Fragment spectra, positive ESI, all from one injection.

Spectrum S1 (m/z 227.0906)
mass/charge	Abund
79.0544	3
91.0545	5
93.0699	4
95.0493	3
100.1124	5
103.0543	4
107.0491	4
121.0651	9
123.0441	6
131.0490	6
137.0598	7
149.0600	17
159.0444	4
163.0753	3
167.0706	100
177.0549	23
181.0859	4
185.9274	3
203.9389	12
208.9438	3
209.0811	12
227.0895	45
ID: The ion is C11H15O5+. Confidence 1.00. RT 170 s.
Peaks: 227.0895 C11H15O5+ (precursor); 209.0811 C11H13O4+ (H2O lost); 177.0549 C10H9O3+ (CH6O2 lost); 167.0706 C9H11O3+ (C2H4O2 lost); 149.0600 C9H9O2+ (C2H6O3 lost); 137.0598 C8H9O2+ (C3H6O3 lost); 131.0490 C9H7O+ (C2H8O4 lost); 123.0441 C7H7O2+; 121.0651 C8H9O+; 103.0543 C8H7+; 91.0545 C7H7+

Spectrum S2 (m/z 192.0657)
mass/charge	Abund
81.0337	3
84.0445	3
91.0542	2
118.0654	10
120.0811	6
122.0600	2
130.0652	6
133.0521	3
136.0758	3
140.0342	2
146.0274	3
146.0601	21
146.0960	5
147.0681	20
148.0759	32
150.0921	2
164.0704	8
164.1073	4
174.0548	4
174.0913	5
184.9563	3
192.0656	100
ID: The ion is C10H10NO3+. Confidence 0.99. RT 179 s.
Peaks: 192.0656 C10H10NO3+ (precursor); 174.0548 C10H8NO2+ (H2O lost); 164.0704 C9H10NO2+ (CO lost); 148.0759 C9H10NO+ (CO2 lost); 147.0681 C9H9NO+•; 146.0601 C9H8NO+ (CH2O2 lost); 140.0342 C6H6NO3+ (C4H4 lost); 136.0758 C8H10NO+ (C2O2 lost); 130.0652 C9H8N+ (CH2O3 lost); 122.0600 C7H8NO+ (C3H2O2 lost); 120.0811 C8H10N+ (C2O3 lost); 118.0654 C8H8N+ (C2H2O3 lost); 91.0542 C7H7+; 84.0445 C4H6NO+; 81.0337 C5H5O+

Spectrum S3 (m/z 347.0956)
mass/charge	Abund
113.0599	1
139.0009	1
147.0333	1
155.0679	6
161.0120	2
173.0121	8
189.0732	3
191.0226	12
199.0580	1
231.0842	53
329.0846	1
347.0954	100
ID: Likely formula C12H20O10 ([M+Na]+, ion C12H20NaO10+). Confidence 0.90. RT 195 s.
Peaks: 347.0954 C12H20NaO10+ (precursor); 231.0842 C8H16NaO6+; 189.0732 C6H14NaO5+; 155.0679 C6H12NaO3+

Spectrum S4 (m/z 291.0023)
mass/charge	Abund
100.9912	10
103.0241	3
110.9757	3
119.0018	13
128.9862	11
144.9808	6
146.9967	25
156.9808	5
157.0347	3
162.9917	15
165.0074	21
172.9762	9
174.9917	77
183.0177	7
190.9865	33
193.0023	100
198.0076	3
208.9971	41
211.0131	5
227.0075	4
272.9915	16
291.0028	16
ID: No annotation. RT 149 s.

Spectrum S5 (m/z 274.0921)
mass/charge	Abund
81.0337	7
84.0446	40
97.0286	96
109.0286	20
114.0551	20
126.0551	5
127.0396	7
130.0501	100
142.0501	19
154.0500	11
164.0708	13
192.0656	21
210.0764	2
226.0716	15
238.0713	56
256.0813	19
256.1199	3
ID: The ion is C11H16NO7+. Likely class: Carboxylic acids and derivatives. Confidence 0.99. RT 191 s.
Peaks: 256.0813 C11H14NO6+ (H2O lost); 238.0713 C11H12NO5+ (2 H2O lost); 226.0716 C10H12NO5+ (CH4O2 lost); 192.0656 C10H10NO3+ (CH6O4 lost); 164.0708 C9H10NO2+; 154.0500 C7H8NO3+; 142.0501 C6H8NO3+; 130.0501 C5H8NO3+; 127.0396 C6H7O3+; 126.0551 C6H8NO2+; 114.0551 C5H8NO2+; 109.0286 C6H5O2+; 97.0286 C5H5O2+; 84.0446 C4H6NO+; 81.0337 C5H5O+
Possible structures for C11H17NO8 [M+H-H2O]+ (probability): N-Fructosyl pyroglutamate, O=C(O)C1CCC(=O)N1CC1(O)OC(CO)C(O)C1O (12%); O=C(O)C1CCC(=O)N1CC1(O)OCC(O)C(O)C1O (7%); O=C(CN1C(=O)CCC1C(=O)O)C(O)C(O)C(O)CO (4%); not listed (77%)

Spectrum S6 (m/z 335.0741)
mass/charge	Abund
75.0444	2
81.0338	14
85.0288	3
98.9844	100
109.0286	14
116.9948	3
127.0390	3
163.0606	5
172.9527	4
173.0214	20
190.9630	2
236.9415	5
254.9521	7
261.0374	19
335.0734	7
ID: Likely formula C9H19O11P ([M+H]+, ion C9H20O11P+). Likely class: Glycerophospholipids. Confidence 1.00. RT 249 s.
Peaks: 335.0734 C9H20O11P+ (precursor); 261.0374 C6H14O9P+ (C3H6O2 lost); 173.0214 C3H10O6P+; 163.0606 C6H11O5+; 109.0286 C6H5O2+; 98.9844 H4O4P+; 81.0338 C5H5O+
Possible structures for C9H19O11P [M+H]+ (probability): Glycerylphosphoinositol, O=P(O)(OCC(O)CO)OC1C(O)C(O)C(O)C(O)C1O (39%); O=P(O)(OCC(O)CO)OC1OC(CO)C(O)C(O)C1O (4%); O=P(O)(OC(CO)CO)OC1C(O)C(O)C(O)C(O)C1O (in silico) (3%); not listed (54%)

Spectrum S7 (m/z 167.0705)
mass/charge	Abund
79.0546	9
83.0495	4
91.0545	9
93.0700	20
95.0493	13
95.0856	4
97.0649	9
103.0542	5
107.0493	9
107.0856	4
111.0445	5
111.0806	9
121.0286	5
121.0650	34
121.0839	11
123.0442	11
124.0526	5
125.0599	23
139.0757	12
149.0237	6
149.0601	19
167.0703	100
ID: The ion is C9H11O3+. Confidence 1.00. RT 190 s.
Peaks: 167.0703 C9H11O3+ (precursor); 149.0601 C9H9O2+ (H2O lost); 139.0757 C8H11O2+ (CO lost); 125.0599 C7H9O2+ (C2H2O lost); 124.0526 C7H8O2+•; 123.0442 C7H7O2+ (C2H4O lost); 121.0650 C8H9O+ (CH2O2 lost); 121.0286 C7H5O2+ (C2H6O lost); 111.0806 C7H11O+ (C2O2 lost); 111.0445 C6H7O2+ (C3H4O lost); 107.0493 C7H7O+ (C2H4O2 lost); 103.0542 C8H7+ (CH2O2 + H2O lost); 97.0649 C6H9O+ (C3H2O2 lost); 95.0856 C7H11+ (C2O3 lost); 95.0493 C6H7O+ (C3H4O2 lost); 93.0700 C7H9+ (C2H2O3 lost); 91.0545 C7H7+ (C2H4O3 lost); 83.0495 C5H7O+ (C4H4O2 lost); 79.0546 C6H7+ (C3H4O3 lost)

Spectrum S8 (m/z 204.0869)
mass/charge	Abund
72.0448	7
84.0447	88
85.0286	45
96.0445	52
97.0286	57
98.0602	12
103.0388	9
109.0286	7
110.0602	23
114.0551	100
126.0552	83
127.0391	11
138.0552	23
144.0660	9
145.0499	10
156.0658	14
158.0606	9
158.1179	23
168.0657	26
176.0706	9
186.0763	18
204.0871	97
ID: The ion is C8H14NO5+. Likely class: Organooxygen compounds. Confidence 1.00. RT 125 s.
Peaks: 204.0871 C8H14NO5+ (precursor); 186.0763 C8H12NO4+ (H2O lost); 168.0657 C8H10NO3+ (2 H2O lost); 156.0658 C7H10NO3+ (CH4O2 lost); 145.0499 C6H9O4+ (C2H5NO lost); 144.0660 C6H10NO3+ (C2H4O2 lost); 138.0552 C7H8NO2+ (CH6O3 lost); 127.0391 C6H7O3+ (C2H7NO2 lost); 126.0552 C6H8NO2+ (C2H6O3 lost); 114.0551 C5H8NO2+ (C3H6O3 lost); 110.0602 C6H8NO+ (C2H6O4 lost); 109.0286 C6H5O2+ (C2H9NO3 lost); 103.0388 C4H7O3+; 98.0602 C5H8NO+; 97.0286 C5H5O2+; 96.0445 C5H6NO+; 85.0286 C4H5O2+; 84.0447 C4H6NO+; 72.0448 C3H6NO+
Possible structures (probability): CC1=NC2C(O1)OC(CO)C(O)C2O as [M+H]+ (20%); N-acetylglucosamine, CC(=O)NC1C(O)OC(CO)C(O)C1O as [M+H-H2O]+ (5%); not listed (75%)

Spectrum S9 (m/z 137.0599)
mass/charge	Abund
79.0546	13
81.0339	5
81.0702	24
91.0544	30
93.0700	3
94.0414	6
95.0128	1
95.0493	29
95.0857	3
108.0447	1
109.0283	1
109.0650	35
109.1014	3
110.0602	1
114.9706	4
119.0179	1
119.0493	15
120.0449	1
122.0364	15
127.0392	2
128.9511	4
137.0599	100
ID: The ion is C8H9O2+. Confidence 1.00. RT 233 s.
Peaks: 137.0599 C8H9O2+ (precursor); 122.0364 C7H6O2+•; 119.0493 C8H7O+ (H2O lost); 109.0650 C7H9O+ (CO lost); 95.0493 C6H7O+ (C2H2O lost); 94.0414 C6H6O+•; 93.0700 C7H9+ (CO2 lost); 91.0544 C7H7+ (CH2O2 lost); 81.0702 C6H9+ (C2O2 lost); 81.0339 C5H5O+ (C3H4O lost); 79.0546 C6H7+ (C2H2O2 lost)

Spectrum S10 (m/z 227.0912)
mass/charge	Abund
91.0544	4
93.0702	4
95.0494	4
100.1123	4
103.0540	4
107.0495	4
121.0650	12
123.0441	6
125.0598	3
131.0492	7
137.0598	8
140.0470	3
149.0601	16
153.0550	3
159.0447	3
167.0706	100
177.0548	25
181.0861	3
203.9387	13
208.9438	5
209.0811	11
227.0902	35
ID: The ion is C11H15O5+. Confidence 1.00. RT 235 s.
Peaks: 227.0902 C11H15O5+ (precursor); 209.0811 C11H13O4+ (H2O lost); 177.0548 C10H9O3+ (CH6O2 lost); 167.0706 C9H11O3+ (C2H4O2 lost); 149.0601 C9H9O2+ (C2H6O3 lost); 137.0598 C8H9O2+ (C3H6O3 lost); 131.0492 C9H7O+ (C2H8O4 lost); 123.0441 C7H7O2+; 121.0650 C8H9O+; 103.0540 C8H7+; 91.0544 C7H7+

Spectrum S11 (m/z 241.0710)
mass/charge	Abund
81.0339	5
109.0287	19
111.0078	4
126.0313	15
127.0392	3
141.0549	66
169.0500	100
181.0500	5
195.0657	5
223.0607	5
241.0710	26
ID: Likely formula C11H12O6 ([M+H]+, ion C11H13O6+). Confidence 0.73. RT 249 s.
Peaks: 241.0710 C11H13O6+ (precursor); 223.0607 C11H11O5+ (H2O lost); 195.0657 C10H11O4+ (CH2O2 lost); 181.0500 C9H9O4+ (C2H4O2 lost); 169.0500 C8H9O4+ (C3H4O2 lost); 141.0549 C7H9O3+; 126.0313 C6H6O3+•; 111.0078 C5H3O3+; 109.0287 C6H5O2+; 81.0339 C5H5O+

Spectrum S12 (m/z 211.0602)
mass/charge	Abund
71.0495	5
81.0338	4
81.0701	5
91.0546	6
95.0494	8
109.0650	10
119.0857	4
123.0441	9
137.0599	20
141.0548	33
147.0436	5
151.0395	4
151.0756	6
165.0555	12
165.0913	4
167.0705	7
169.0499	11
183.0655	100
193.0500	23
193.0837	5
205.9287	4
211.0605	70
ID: The ion is C10H11O5+. Confidence 1.00. RT 125 s.
Peaks: 211.0605 C10H11O5+ (precursor); 193.0500 C10H9O4+ (H2O lost); 183.0655 C9H11O4+ (CO lost); 169.0499 C8H9O4+ (C2H2O lost); 167.0705 C9H11O3+ (CO2 lost); 165.0555 C9H9O3+ (CH2O2 lost); 151.0395 C8H7O3+ (C2H4O2 lost); 147.0436 C9H7O2+ (CH2O2 + H2O lost); 141.0548 C7H9O3+ (C3H2O2 lost); 137.0599 C8H9O2+ (C2H2O3 lost); 123.0441 C7H7O2+ (C3H4O3 lost); 109.0650 C7H9O+; 95.0494 C6H7O+; 91.0546 C7H7+; 81.0701 C6H9+; 81.0338 C5H5O+; 71.0495 C4H7O+

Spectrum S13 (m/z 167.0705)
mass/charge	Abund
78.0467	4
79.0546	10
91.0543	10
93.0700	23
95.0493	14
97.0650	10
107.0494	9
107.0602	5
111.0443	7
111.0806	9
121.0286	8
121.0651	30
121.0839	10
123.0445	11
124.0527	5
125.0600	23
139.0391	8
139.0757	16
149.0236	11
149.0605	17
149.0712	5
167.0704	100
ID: The ion is C9H11O3+. Confidence 1.00. RT 133 s.
Peaks: 167.0704 C9H11O3+ (precursor); 149.0605 C9H9O2+ (H2O lost); 139.0757 C8H11O2+ (CO lost); 139.0391 C7H7O3+ (C2H4 lost); 125.0600 C7H9O2+ (C2H2O lost); 124.0527 C7H8O2+•; 123.0445 C7H7O2+ (C2H4O lost); 121.0651 C8H9O+ (CH2O2 lost); 121.0286 C7H5O2+ (C2H6O lost); 111.0806 C7H11O+ (C2O2 lost); 111.0443 C6H7O2+ (C3H4O lost); 107.0494 C7H7O+ (C2H4O2 lost); 97.0650 C6H9O+ (C3H2O2 lost); 95.0493 C6H7O+ (C3H4O2 lost); 93.0700 C7H9+ (C2H2O3 lost); 91.0543 C7H7+ (C2H4O3 lost); 79.0546 C6H7+ (C3H4O3 lost); 78.0467 C6H6+•

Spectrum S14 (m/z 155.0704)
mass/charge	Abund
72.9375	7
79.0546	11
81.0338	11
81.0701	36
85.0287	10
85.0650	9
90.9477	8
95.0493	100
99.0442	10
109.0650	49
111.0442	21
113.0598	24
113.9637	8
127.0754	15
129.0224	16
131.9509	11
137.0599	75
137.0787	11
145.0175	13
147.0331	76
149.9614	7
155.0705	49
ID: The ion is C8H11O3+. Confidence 1.00. RT 218 s.
Peaks: 155.0705 C8H11O3+ (precursor); 137.0599 C8H9O2+ (H2O lost); 127.0754 C7H11O2+ (CO lost); 113.0598 C6H9O2+ (C2H2O lost); 111.0442 C6H7O2+ (C2H4O lost); 109.0650 C7H9O+ (CH2O2 lost); 99.0442 C5H7O2+ (C3H4O lost); 95.0493 C6H7O+ (C2H4O2 lost); 85.0650 C5H9O+ (C3H2O2 lost); 85.0287 C4H5O2+ (C4H6O lost); 81.0701 C6H9+ (C2H2O3 lost); 81.0338 C5H5O+ (C3H6O2 lost); 79.0546 C6H7+ (C2H4O3 lost)

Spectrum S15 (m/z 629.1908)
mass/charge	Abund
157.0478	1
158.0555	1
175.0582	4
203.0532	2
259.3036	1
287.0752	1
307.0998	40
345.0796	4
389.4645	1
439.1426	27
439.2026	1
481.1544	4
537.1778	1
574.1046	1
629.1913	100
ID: Likely formula C22H38O19 ([M+Na]+, ion C22H38NaO19+). Likely class: Organooxygen compounds. Confidence 0.99. RT 131 s.
Peaks: 629.1913 C22H38NaO19+ (precursor); 439.1426 C15H28NaO13+; 345.0796 C12H18NaO10+; 307.0998 C10H20NaO9+; 203.0532 C6H12NaO6+; 175.0582 C5H12NaO5+
Possible structures for C22H38O19 [M+Na]+ (probability): COC1C(C(=O)O)OC(OC2C(OC3COC(OC(CO)C(O)C(O)CO)C(O)C3O)OCC(O)C2O)C(O)C1O (45%); not listed (55%)

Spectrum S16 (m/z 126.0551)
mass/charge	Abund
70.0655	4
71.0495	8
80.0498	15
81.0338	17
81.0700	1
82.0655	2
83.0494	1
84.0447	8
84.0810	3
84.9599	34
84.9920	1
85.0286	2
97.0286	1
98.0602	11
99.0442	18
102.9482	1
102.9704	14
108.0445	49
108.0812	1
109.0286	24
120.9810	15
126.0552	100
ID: The ion is C6H8NO2+. Confidence 0.93. RT 124 s.
Peaks: 126.0552 C6H8NO2+ (precursor); 109.0286 C6H5O2+ (NH3 lost); 108.0445 C6H6NO+ (H2O lost); 99.0442 C5H7O2+ (HCN lost); 98.0602 C5H8NO+ (CO lost); 85.0286 C4H5O2+ (C2H3N lost); 84.0447 C4H6NO+ (C2H2O lost); 81.0338 C5H5O+ (CH3NO lost); 80.0498 C5H6N+ (CH2O2 lost); 71.0495 C4H7O+ (C2HNO lost); 70.0655 C4H8N+ (C2O2 lost)

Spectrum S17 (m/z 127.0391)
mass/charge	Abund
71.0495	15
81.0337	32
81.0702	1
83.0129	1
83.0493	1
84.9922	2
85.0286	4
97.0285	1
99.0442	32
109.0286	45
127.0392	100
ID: The ion is C6H7O3+. Confidence 1.00. RT 168 s.
Peaks: 127.0392 C6H7O3+ (precursor); 109.0286 C6H5O2+ (H2O lost); 99.0442 C5H7O2+ (CO lost); 85.0286 C4H5O2+ (C2H2O lost); 81.0337 C5H5O+ (CH2O2 lost); 71.0495 C4H7O+ (C2O2 lost)

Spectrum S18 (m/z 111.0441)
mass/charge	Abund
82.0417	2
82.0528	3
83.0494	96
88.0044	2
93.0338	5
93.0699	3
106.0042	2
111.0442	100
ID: The ion is C6H7O2+. Confidence 1.00. RT 133 s.
Peaks: 111.0442 C6H7O2+ (precursor); 93.0338 C6H5O+ (H2O lost); 83.0494 C5H7O+ (CO lost)

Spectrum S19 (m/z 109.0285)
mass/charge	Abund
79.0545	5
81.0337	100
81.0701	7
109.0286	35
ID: The ion is C6H5O2+. Confidence 1.00. RT 158 s.
Peaks: 109.0286 C6H5O2+ (precursor); 81.0337 C5H5O+ (CO lost)
Possible structures (probability): 1,4-benzoquinone, O=C1C=CC(=O)C=C1 as [M+H]+ (23%); 1,2-Benzoquinone, O=C1C=CC=CC1=O as [M+H]+ (15%); 5-Hydroxymethyl-2-furancarboxaldehyde, O=Cc1ccc(CO)o1 as [M+H-H2O]+ (14%); Pyrogallol, Oc1cccc(O)c1O as [M+H-H2O]+ (4%); Hydroxyquinol, Oc1ccc(O)c(O)c1 as [M+H-H2O]+ (3%); not listed (41%)

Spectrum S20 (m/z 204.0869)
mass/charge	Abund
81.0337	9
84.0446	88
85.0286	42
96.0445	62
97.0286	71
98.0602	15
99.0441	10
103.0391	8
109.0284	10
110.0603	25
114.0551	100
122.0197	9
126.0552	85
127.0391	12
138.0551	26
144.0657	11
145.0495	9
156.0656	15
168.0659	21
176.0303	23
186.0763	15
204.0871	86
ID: The ion is C8H14NO5+. Likely class: Organooxygen compounds. Confidence 1.00. RT 146 s.
Peaks: 204.0871 C8H14NO5+ (precursor); 186.0763 C8H12NO4+ (H2O lost); 168.0659 C8H10NO3+ (2 H2O lost); 156.0656 C7H10NO3+ (CH4O2 lost); 145.0495 C6H9O4+ (C2H5NO lost); 144.0657 C6H10NO3+ (C2H4O2 lost); 138.0551 C7H8NO2+ (CH6O3 lost); 127.0391 C6H7O3+ (C2H7NO2 lost); 126.0552 C6H8NO2+ (C2H6O3 lost); 114.0551 C5H8NO2+ (C3H6O3 lost); 110.0603 C6H8NO+ (C2H6O4 lost); 109.0284 C6H5O2+ (C2H9NO3 lost); 103.0391 C4H7O3+; 99.0441 C5H7O2+; 98.0602 C5H8NO+; 97.0286 C5H5O2+; 96.0445 C5H6NO+; 85.0286 C4H5O2+; 84.0446 C4H6NO+; 81.0337 C5H5O+
Possible structures (probability): CC1=NC2C(O1)OC(CO)C(O)C2O as [M+H]+ (20%); N-acetylglucosamine, CC(=O)NC1C(O)OC(CO)C(O)C1O as [M+H-H2O]+ (5%); not listed (75%)

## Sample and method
Source: Solanum lycopersicum
MS platform: Q Exactive
Study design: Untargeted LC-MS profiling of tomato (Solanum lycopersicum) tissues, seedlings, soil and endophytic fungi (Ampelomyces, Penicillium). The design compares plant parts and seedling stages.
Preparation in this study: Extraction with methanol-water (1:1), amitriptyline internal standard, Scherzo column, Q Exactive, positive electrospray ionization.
Material: Placenta
Method: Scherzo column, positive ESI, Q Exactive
Extract: methanol-water (1:1)
Project: Tomato Endophyte Positive Mode
